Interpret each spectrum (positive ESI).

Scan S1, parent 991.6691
104.1040;0.13
136.0756;0.05 (C8H10NO+)
184.0753;0.13
313.2757;0.05
457.1933;0.04
478.3210;0.09
496.2384;0.05
496.3409;1.00
497.3435;0.23
498.3463;0.12
498.7390;0.06
513.9605;0.05
518.3216;0.10 (C26H49NO7P+)
519.3306;0.05
830.4538;0.04
991.6724;0.21 (C48H101N2O14P2+ precursor)
Result: Ion formula C48H101N2O14P2+; adduct and structure open. It comes off at 6.7 min.

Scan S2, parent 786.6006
111.1126;0.05
132.1005;0.07
184.0352;0.06
184.0726;1.00
184.1134;0.08
185.0779;0.08
186.0796;0.12
219.2055;0.06
226.0419;0.06
227.1971;0.05
317.1654;0.05
321.1428;0.06
329.0602;0.06
331.3359;0.06 (C24H43+)
339.1509;0.05
384.1947;0.07
384.2921;0.07
391.2048;0.06
393.3071;0.06
448.2611;0.06
527.8165;0.06
550.2310;0.05
559.1962;0.06
582.9904;0.05
603.5262;0.12
604.5453;0.06
605.5475;0.13 (C39H73O4+)
608.9612;0.05
614.8325;0.05
671.1066;0.07
688.5314;0.06
691.5287;0.06
694.9045;0.07
723.4910;0.06
783.5891;0.06
784.5762;0.08
Result: Ion formula C44H85NO8P+; adduct and structure open. It comes off at 7.1 min.

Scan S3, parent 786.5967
86.0921;0.07
98.9828;0.04
101.0563;0.06
143.0051;0.04
146.9811;0.12
157.1302;0.05
160.9784;0.04
182.8670;0.05
184.0739;1.00
184.1045;0.05
185.0735;0.10
186.0772;0.06
239.1071;0.04 (C16H15O2+)
261.1731;0.05
269.1284;0.04 (C14H22O3P+)
304.1609;0.05
331.2604;0.04
569.3925;0.04
601.5169;0.04 (C39H69O4+)
602.5289;0.05
605.5612;0.04
646.0864;0.04
647.4479;0.10
666.4656;0.04
705.5681;0.04
723.4943;0.05
726.4922;0.04
782.5153;0.04
783.5829;0.10
784.5843;0.12
Result: Ion formula C44H85NO8P+; adduct and structure open. Class: Glycerophospholipids. It comes off at 11.1 min.

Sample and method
Organism: Homo sapiens
MS platform: maXis
Study design: Sputum samples were collected from a single non-cystic fibrosis patient at several time points. The design is a longitudinal series with three injections per time point, plus blanks.
Run details: material: sputum; clinical group: non-cystic fibrosis; time: day -71; method: maXis
Study: Rapid Response non-CF1
